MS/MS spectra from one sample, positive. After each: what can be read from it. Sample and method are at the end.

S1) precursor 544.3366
mass_to_charge=86.0972 | ab=7 | id=C5H12N+; mass_to_charge=95.0854 | ab=4 | id=C7H11+; mass_to_charge=104.1076 | ab=41 | id=C5H14NO+; mass_to_charge=125.0011 | ab=12; mass_to_charge=146.9824 | ab=34 | id=C2H5NaO4P+; mass_to_charge=184.0739 | ab=100; mass_to_charge=185.0786 | ab=6; mass_to_charge=339.2897 | ab=30; mass_to_charge=340.2965 | ab=11; mass_to_charge=441.2320 | ab=6; mass_to_charge=485.2618 | ab=97 | id=C23H43NaO7P+; mass_to_charge=486.2669 | ab=30; mass_to_charge=487.2680 | ab=7; mass_to_charge=544.3354 | ab=11 | id=C26H52NNaO7P+ precursor
Call: Composition C26H52NNaO7P+; not identified further. Class: Glycerophospholipids. Confidence 1.00. Eluted at 3.7 min.

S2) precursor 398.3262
mass_to_charge=77.0384 | ab=10 | id=C6H5+; mass_to_charge=81.0339 | ab=9 | id=C5H5O+; mass_to_charge=85.0281 | ab=100 | id=C4H5O2+; mass_to_charge=95.0863 | ab=16 | id=C7H11+; mass_to_charge=109.1014 | ab=8 | id=C8H13+; mass_to_charge=121.1038 | ab=12; mass_to_charge=129.0797 | ab=8; mass_to_charge=135.1171 | ab=12 | id=C10H15+; mass_to_charge=144.1016 | ab=42 | id=C7H14NO2+; mass_to_charge=145.1020 | ab=10; mass_to_charge=149.1355 | ab=18; mass_to_charge=159.1223 | ab=13; mass_to_charge=199.0663 | ab=9; mass_to_charge=219.2099 | ab=10 | id=C16H27+; mass_to_charge=237.2182 | ab=15; mass_to_charge=255.2036 | ab=9; mass_to_charge=269.1814 | ab=8; mass_to_charge=271.2132 | ab=9; mass_to_charge=339.2566 | ab=23 | id=C20H35O4+; mass_to_charge=340.2573 | ab=9; mass_to_charge=396.3139 | ab=9; mass_to_charge=398.3260 | ab=96 | id=C23H44NO4+ precursor
Call: Level 3: CAR 16:1 | C23H43NO4 | [M+H]+. Eluted at 3.8 min.

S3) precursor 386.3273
mass_to_charge=54.0693 | ab=8; mass_to_charge=81.0716 | ab=7; mass_to_charge=85.0287 | ab=100 | id=C4H5O2+; mass_to_charge=86.0018 | ab=7; mass_to_charge=86.0239 | ab=7 | id=C3H4NO2+; mass_to_charge=91.0546 | ab=9 | id=C7H7+; mass_to_charge=95.0879 | ab=8; mass_to_charge=109.0617 | ab=7; mass_to_charge=115.0608 | ab=9; mass_to_charge=119.0899 | ab=7; mass_to_charge=121.1020 | ab=11 | id=C9H13+; mass_to_charge=136.0787 | ab=7; mass_to_charge=138.1306 | ab=9; mass_to_charge=144.1012 | ab=21 | id=C7H14NO2+; mass_to_charge=165.0904 | ab=7 | id=C10H13O2+; mass_to_charge=178.9245 | ab=8; mass_to_charge=187.1601 | ab=7; mass_to_charge=242.1879 | ab=7; mass_to_charge=323.0974 | ab=7; mass_to_charge=327.2559 | ab=23 | id=C19H35O4+; mass_to_charge=328.2687 | ab=8; mass_to_charge=386.3264 | ab=45 | id=C22H44NO4+ precursor
Call: Lipid: CAR 15:0 (C22H43NO4, [M+H]+). Branching and the place of the chain on the backbone are not determined. Eluted at 3.9 min.

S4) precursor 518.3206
mass_to_charge=86.0966 | ab=7 | id=C5H12N+; mass_to_charge=104.1076 | ab=39 | id=C5H14NO+; mass_to_charge=124.9995 | ab=6; mass_to_charge=146.9823 | ab=22 | id=C2H5NaO4P+; mass_to_charge=184.0739 | ab=100; mass_to_charge=313.2715 | ab=16; mass_to_charge=339.2903 | ab=5; mass_to_charge=459.2477 | ab=75 | id=C21H41NaO7P+; mass_to_charge=460.2476 | ab=16 | id=C20H40NNaO7P+; mass_to_charge=518.3211 | ab=10 | id=C24H50NNaO7P+ precursor
Call: Composition C24H50NNaO7P+; not identified further. Confidence 1.00. Eluted at 4.0 min.

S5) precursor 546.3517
mass_to_charge=86.0955 | ab=10 | id=C5H12N+; mass_to_charge=104.1069 | ab=47 | id=C5H14NO+; mass_to_charge=124.9977 | ab=8; mass_to_charge=146.9830 | ab=79; mass_to_charge=164.9928 | ab=7 | id=C2H7NaO5P+; mass_to_charge=165.0897 | ab=6 | id=C8H14NaO2+; mass_to_charge=184.0743 | ab=100; mass_to_charge=185.0759 | ab=9; mass_to_charge=208.0029 | ab=9; mass_to_charge=285.2814 | ab=7 | id=C18H37O2+; mass_to_charge=341.3046 | ab=74 | id=C21H41O3+; mass_to_charge=342.3094 | ab=23; mass_to_charge=343.3216 | ab=6 | id=C21H43O3+; mass_to_charge=461.2636 | ab=8 | id=C21H43NaO7P+; mass_to_charge=485.2623 | ab=38; mass_to_charge=486.2644 | ab=18; mass_to_charge=487.2769 | ab=52 | id=C23H45NaO7P+; mass_to_charge=488.2148 | ab=6; mass_to_charge=488.2828 | ab=15; mass_to_charge=489.2916 | ab=7; mass_to_charge=544.3481 | ab=6; mass_to_charge=546.3499 | ab=9
Call: Composition C26H54NNaO7P+; not identified further. Class: Glycerophospholipids. Confidence 1.00. Eluted at 4.1 min.

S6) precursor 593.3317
mass_to_charge=180.1019 | ab=50 | id=C10H14NO2+; mass_to_charge=181.1065 | ab=4; mass_to_charge=184.0736 | ab=6; mass_to_charge=273.1601 | ab=6 | id=C16H21N2O2+; mass_to_charge=301.1542 | ab=100; mass_to_charge=302.1563 | ab=18; mass_to_charge=303.1653 | ab=5 | id=C12H23N4O5+; mass_to_charge=467.2358 | ab=4 | id=C30H31N2O3+
Call: Ion C33H45N4O6+, likely [M+H]+ of C33H44N4O6; structure open. Confidence 0.95. Eluted at 4.1 min.
Chance of each structure for C33H44N4O6 [M+H]+: Urobilinogen, CCC1=C(C)C(Cc2[nH]c(Cc3[nH]c(CC4NC(=O)C(C)=C4CC)c(C)c3CCC(=O)O)c(CCC(=O)O)c2C)NC1=O, p=45% | none of these, p=55%

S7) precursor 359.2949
mass_to_charge=93.0698 | ab=26 | id=C7H9+; mass_to_charge=95.0864 | ab=59 | id=C7H11+; mass_to_charge=107.0862 | ab=71 | id=C8H11+; mass_to_charge=109.1015 | ab=62 | id=C8H13+; mass_to_charge=119.0856 | ab=23 | id=C9H11+; mass_to_charge=121.1017 | ab=80 | id=C9H13+; mass_to_charge=133.1015 | ab=24 | id=C10H13+; mass_to_charge=135.1176 | ab=96 | id=C10H15+; mass_to_charge=136.1210 | ab=22; mass_to_charge=147.1175 | ab=34 | id=C11H15+; mass_to_charge=149.1335 | ab=100 | id=C11H17+; mass_to_charge=161.1324 | ab=35 | id=C12H17+; mass_to_charge=163.1484 | ab=41 | id=C12H19+; mass_to_charge=177.1292 | ab=27 | id=C12H17O+; mass_to_charge=177.1641 | ab=25 | id=C13H21+; mass_to_charge=187.1489 | ab=24 | id=C14H19+; mass_to_charge=189.1650 | ab=19 | id=C14H21+; mass_to_charge=195.1406 | ab=31; mass_to_charge=203.1792 | ab=24 | id=C15H23+; mass_to_charge=249.1836 | ab=21 | id=C16H25O2+; mass_to_charge=263.2009 | ab=19 | id=C17H27O2+; mass_to_charge=359.2931 | ab=41 | id=C24H39O2+ precursor
Call: Composition C24H39O2+; not identified further. Class: Steroids and steroid derivatives. Confidence 1.00. Eluted at 4.2 min.

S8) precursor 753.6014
mass_to_charge=109.1017 | ab=6 | id=C8H13+; mass_to_charge=135.1172 | ab=11 | id=C10H15+; mass_to_charge=149.1324 | ab=16 | id=C11H17+; mass_to_charge=163.1490 | ab=12 | id=C12H19+; mass_to_charge=177.1649 | ab=13 | id=C13H21+; mass_to_charge=181.1237 | ab=7 | id=C11H17O2+; mass_to_charge=189.1640 | ab=7 | id=C14H21+; mass_to_charge=191.1799 | ab=5 | id=C14H23+; mass_to_charge=195.1382 | ab=17 | id=C12H19O2+; mass_to_charge=205.1946 | ab=5 | id=C15H25+; mass_to_charge=209.1547 | ab=10 | id=C13H21O2+; mass_to_charge=223.1705 | ab=6 | id=C14H23O2+; mass_to_charge=231.2102 | ab=6 | id=C17H27+; mass_to_charge=235.1684 | ab=7 | id=C15H23O2+; mass_to_charge=237.1855 | ab=5 | id=C15H25O2+; mass_to_charge=245.2263 | ab=9 | id=C18H29+; mass_to_charge=249.1848 | ab=14 | id=C16H25O2+; mass_to_charge=263.2001 | ab=11 | id=C17H27O2+; mass_to_charge=323.2739 | ab=14 | id=C24H35+; mass_to_charge=341.2843 | ab=21 | id=C24H37O+; mass_to_charge=359.2945 | ab=100 | id=C24H39O2+; mass_to_charge=360.2982 | ab=30
Call: Composition C48H81O6+; not identified further. Confidence 1.00. Eluted at 4.2 min.

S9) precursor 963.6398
mass_to_charge=104.1084 | ab=7 | id=C5H14NO+; mass_to_charge=184.0775 | ab=5 | id=C12H10NO+; mass_to_charge=216.0636 | ab=6 | id=C5H15NO6P+; mass_to_charge=310.3126 | ab=6 | id=C20H40NO+; mass_to_charge=341.3056 | ab=100 | id=C21H41O3+; mass_to_charge=342.3072 | ab=18; mass_to_charge=421.2721 | ab=10; mass_to_charge=464.3140 | ab=28; mass_to_charge=465.3180 | ab=5; mass_to_charge=482.3240 | ab=70; mass_to_charge=483.3257 | ab=13; mass_to_charge=487.2831 | ab=9; mass_to_charge=524.3697 | ab=12; mass_to_charge=525.3644 | ab=4; mass_to_charge=546.3505 | ab=12
Call: Composition C46H97N2O14P2+; not identified further. Confidence 0.95. Eluted at 4.2 min.

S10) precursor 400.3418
mass_to_charge=81.0681 | ab=6; mass_to_charge=85.0285 | ab=100 | id=C4H5O2+; mass_to_charge=86.0325 | ab=10; mass_to_charge=95.0870 | ab=10 | id=C7H11+; mass_to_charge=97.1055 | ab=9; mass_to_charge=107.0909 | ab=6; mass_to_charge=109.0868 | ab=6; mass_to_charge=109.1038 | ab=6; mass_to_charge=118.0916 | ab=7; mass_to_charge=121.0983 | ab=14; mass_to_charge=144.0721 | ab=6; mass_to_charge=144.1016 | ab=26 | id=C7H14NO2+; mass_to_charge=149.1310 | ab=17; mass_to_charge=167.1096 | ab=8; mass_to_charge=195.1403 | ab=6 | id=C12H19O2+; mass_to_charge=199.1564 | ab=7; mass_to_charge=239.2300 | ab=8; mass_to_charge=257.2332 | ab=14; mass_to_charge=323.2699 | ab=8; mass_to_charge=341.2661 | ab=12; mass_to_charge=398.3229 | ab=11; mass_to_charge=400.3404 | ab=95 | id=C23H46NO4+ precursor
Call: Fragments are those of a acylcarnitine. Mass fits CAR 16:0, C23H45NO4, as [M+H]+. Eluted at 4.3 min.

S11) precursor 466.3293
mass_to_charge=98.9847 | ab=7 | id=H4O4P+; mass_to_charge=149.0968 | ab=11 | id=C10H13O+; mass_to_charge=155.0109 | ab=6 | id=C3H8O5P+; mass_to_charge=172.0868 | ab=5; mass_to_charge=219.1607 | ab=4; mass_to_charge=292.3001 | ab=6 | id=C20H38N+; mass_to_charge=294.2631 | ab=5; mass_to_charge=294.3159 | ab=100 | id=C20H40N+; mass_to_charge=295.3192 | ab=19; mass_to_charge=312.3260 | ab=17 | id=C20H42NO+; mass_to_charge=313.3275 | ab=8; mass_to_charge=392.2926 | ab=9 | id=C20H43NO4P+; mass_to_charge=448.3145 | ab=5; mass_to_charge=449.3159 | ab=4; mass_to_charge=463.2994 | ab=4; mass_to_charge=466.3253 | ab=6 | id=C23H49NO6P+ precursor
Call: Ion C23H49NO6P+, likely [M+H]+ of C23H48NO6P; structure open. Confidence 0.92. Eluted at 4.3 min.
Chance of each structure for C23H48NO6P [M+H]+: CCCCCCCCC=CCCCCCCCCNCCOP(=O)(O)OCC(O)CO (in silico), p=9% | none of these, p=91%

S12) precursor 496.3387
mass_to_charge=86.0965 | ab=6 | id=C5H12N+; mass_to_charge=104.1077 | ab=19 | id=C5H14NO+; mass_to_charge=125.0011 | ab=8 | id=C2H6O4P+; mass_to_charge=184.0741 | ab=100 | id=C5H15NO4P+; mass_to_charge=185.0759 | ab=9; mass_to_charge=258.1118 | ab=5; mass_to_charge=313.2719 | ab=7 | id=C19H37O3+; mass_to_charge=324.3241 | ab=5 | id=C21H42NO+; mass_to_charge=355.3191 | ab=17 | id=C22H43O3+; mass_to_charge=496.3390 | ab=7 | id=C24H51NO7P+ precursor
Call: Composition C24H51NO7P+; not identified further. Confidence 0.99. Eluted at 4.5 min.

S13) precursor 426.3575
mass_to_charge=85.0289 | ab=100 | id=C4H5O2+; mass_to_charge=95.0851 | ab=11 | id=C7H11+; mass_to_charge=97.1003 | ab=9 | id=C7H13+; mass_to_charge=99.0816 | ab=6 | id=C6H11O+; mass_to_charge=109.0995 | ab=16; mass_to_charge=111.0812 | ab=6 | id=C7H11O+; mass_to_charge=120.0772 | ab=5; mass_to_charge=121.1045 | ab=7; mass_to_charge=135.1165 | ab=6 | id=C10H15+; mass_to_charge=144.1014 | ab=29 | id=C7H14NO2+; mass_to_charge=145.1039 | ab=7; mass_to_charge=149.1004 | ab=9; mass_to_charge=153.1271 | ab=6 | id=C10H17O+; mass_to_charge=163.1235 | ab=6; mass_to_charge=165.0921 | ab=17 | id=C10H13O2+; mass_to_charge=212.1134 | ab=6; mass_to_charge=265.2486 | ab=8; mass_to_charge=367.2849 | ab=18 | id=C22H39O4+; mass_to_charge=410.3426 | ab=6; mass_to_charge=411.3921 | ab=6; mass_to_charge=424.3460 | ab=15; mass_to_charge=426.3562 | ab=79 | id=C25H48NO4+ precursor
Call: Lipid: CAR 18:1 (C25H47NO4, [M+H]+). Eluted at 4.5 min.

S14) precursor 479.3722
mass_to_charge=95.0848 | ab=6 | id=C7H11+; mass_to_charge=109.1004 | ab=4 | id=C8H13+; mass_to_charge=137.0953 | ab=5 | id=C9H13O+; mass_to_charge=149.0961 | ab=9 | id=C10H13O+; mass_to_charge=163.1131 | ab=8 | id=C11H15O+; mass_to_charge=165.0926 | ab=100 | id=C10H13O2+; mass_to_charge=166.0960 | ab=10; mass_to_charge=177.0926 | ab=14 | id=C11H13O2+; mass_to_charge=191.1075 | ab=13 | id=C12H15O2+; mass_to_charge=205.1233 | ab=15 | id=C13H17O2+; mass_to_charge=310.3089 | ab=5; mass_to_charge=341.3044 | ab=22 | id=C21H41O3+; mass_to_charge=443.3493 | ab=6 | id=C29H47O3+
Call: Ion C29H51O5+, likely [M+H]+ of C29H50O5; structure open. Class: Prenol lipids. Confidence 0.94. Eluted at 4.6 min.
Chance of each structure for C29H50O5 [M+H]+: Cc1c(C)c2c(c(C)c1O)CCC(C)(CCCC(C)CCCC(C)(O)CCC(O)C(C)(C)O)O2, p=45% | Cc1c(C)c2c(c(C)c1O)CCC(C)(CCCC(CO)CCCC(CO)CCCC(C)CO)O2, p=9% | CCC(O)C(O)CCC(C)(O)CCCC(C)CCCC1(C)CCc2c(C)c(O)c(C)c(C)c2O1, p=7% | none of these, p=39%

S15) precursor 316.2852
mass_to_charge=79.0540 | ab=20 | id=C6H7+; mass_to_charge=81.0695 | ab=34 | id=C6H9+; mass_to_charge=91.0547 | ab=27 | id=C7H7+; mass_to_charge=95.0852 | ab=67 | id=C7H11+; mass_to_charge=97.1012 | ab=17 | id=C7H13+; mass_to_charge=105.0718 | ab=30; mass_to_charge=107.0854 | ab=64 | id=C8H11+; mass_to_charge=109.1022 | ab=88 | id=C8H13+; mass_to_charge=119.0860 | ab=24 | id=C9H11+; mass_to_charge=123.1169 | ab=100 | id=C9H15+; mass_to_charge=133.1017 | ab=43 | id=C10H13+; mass_to_charge=137.1320 | ab=22 | id=C10H17+; mass_to_charge=141.1280 | ab=99 | id=C9H17O+; mass_to_charge=142.1288 | ab=17; mass_to_charge=147.1171 | ab=20 | id=C11H15+; mass_to_charge=151.1121 | ab=26 | id=C10H15O+; mass_to_charge=161.1340 | ab=24 | id=C12H17+; mass_to_charge=169.1606 | ab=24 | id=C11H21O+; mass_to_charge=175.1470 | ab=20; mass_to_charge=235.2410 | ab=25 | id=C17H31+; mass_to_charge=245.2256 | ab=41 | id=C18H29+; mass_to_charge=253.2538 | ab=41 | id=C17H33O+
Call: Ion C18H38NO3+, likely [M+NH4]+ of C18H34O3; structure open. Confidence 0.97. Eluted at 4.7 min.
Chance of each structure for C18H34O3 [M+NH4]+: 10-Oxooctadecanoic acid, CCCCCCCCC(=O)CCCCCCCCC(=O)O, p=48% | 9-Oxooctadecanoic acid, CCCCCCCCCC(=O)CCCCCCCC(=O)O, p=3% | none of these, p=49%

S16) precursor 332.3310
mass_to_charge=91.0546 | ab=70 | id=C7H7+; mass_to_charge=92.0569 | ab=8; mass_to_charge=119.0849 | ab=5 | id=C9H11+; mass_to_charge=240.2686 | ab=100 | id=C16H34N+; mass_to_charge=241.2738 | ab=16; mass_to_charge=282.3165 | ab=5 | id=C19H40N+; mass_to_charge=332.3310 | ab=57 | id=C23H42N+ precursor
Call: [M]+ of C23H42N: Benzyl-dimethyl-tetradecylammonium, CCCCCCCCCCCCCC[N+](C)(C)Cc1ccccc1, or an isomer much like it. Class: Benzene and substituted derivatives. Confidence 0.94. Eluted at 4.8 min.
Chance of each structure for C23H42N [M]+: Benzyl-dimethyl-tetradecylammonium, CCCCCCCCCCCCCC[N+](C)(C)Cc1ccccc1, p=94% | none of these, p=6%

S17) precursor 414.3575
mass_to_charge=85.0289 | ab=100 | id=C4H5O2+; mass_to_charge=86.0302 | ab=10; mass_to_charge=86.0932 | ab=10; mass_to_charge=95.0877 | ab=9; mass_to_charge=98.1048 | ab=8; mass_to_charge=111.0757 | ab=8; mass_to_charge=119.0876 | ab=7; mass_to_charge=121.1023 | ab=7 | id=C9H13+; mass_to_charge=128.0628 | ab=10; mass_to_charge=129.0799 | ab=8; mass_to_charge=144.1031 | ab=23 | id=C7H14NO2+; mass_to_charge=147.1142 | ab=8; mass_to_charge=159.0931 | ab=8; mass_to_charge=162.1139 | ab=11 | id=C7H16NO3+; mass_to_charge=188.0710 | ab=24; mass_to_charge=189.0735 | ab=10; mass_to_charge=253.2490 | ab=12; mass_to_charge=258.0651 | ab=8; mass_to_charge=340.0849 | ab=8; mass_to_charge=355.2856 | ab=27 | id=C21H39O4+; mass_to_charge=356.2885 | ab=8; mass_to_charge=414.3565 | ab=62 | id=C24H48NO4+ precursor
Call: acylcarnitine; CAR 17:0; C24H47NO4; [M+H]+. The spectrum gives chain length, not branching or attachment site. Eluted at 4.9 min.

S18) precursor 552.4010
mass_to_charge=104.1074 | ab=14 | id=C5H14NO+; mass_to_charge=184.0743 | ab=100 | id=C5H15NO4P+; mass_to_charge=185.0771 | ab=12; mass_to_charge=534.3891 | ab=4 | id=C28H57NO6P+; mass_to_charge=552.4023 | ab=12 | id=C28H59NO7P+ precursor
Call: Level 3: LPC 20:0 | C28H58NO7P | [M+H]+. Eluted at 4.9 min.

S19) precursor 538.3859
mass_to_charge=86.0979 | ab=4 | id=C5H12N+; mass_to_charge=104.1075 | ab=30 | id=C5H14NO+; mass_to_charge=125.0025 | ab=15; mass_to_charge=184.0746 | ab=100; mass_to_charge=185.0764 | ab=16; mass_to_charge=258.1089 | ab=5 | id=C8H21NO6P+; mass_to_charge=283.2594 | ab=4; mass_to_charge=340.3257 | ab=4; mass_to_charge=355.3112 | ab=4; mass_to_charge=520.3721 | ab=6; mass_to_charge=520.4033 | ab=7; mass_to_charge=538.3870 | ab=7 | id=C27H57NO7P+ precursor
Call: LPC 19:0, C27H56NO7P, [M+H]+; lysophosphatidylcholine by its class-specific fragments. Eluted at 4.9 min.

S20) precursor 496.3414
mass_to_charge=104.1063 | ab=12 | id=C5H14NO+; mass_to_charge=155.0101 | ab=4 | id=C3H8O5P+; mass_to_charge=184.0739 | ab=100 | id=C5H15NO4P+; mass_to_charge=258.1101 | ab=5 | id=C8H21NO6P+; mass_to_charge=322.3472 | ab=29 | id=C22H44N+; mass_to_charge=496.3448 | ab=9 | id=C24H51NO7P+ precursor
Call: Lipid: LPC 16:0 (C24H50NO7P, [M+H]+). Eluted at 5.1 min.

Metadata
Organism or sample type: Mus musculus
Acquired on: impact
Run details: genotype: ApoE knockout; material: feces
Title: ApoE-Knockout Mice Hypoxia Antibiotics
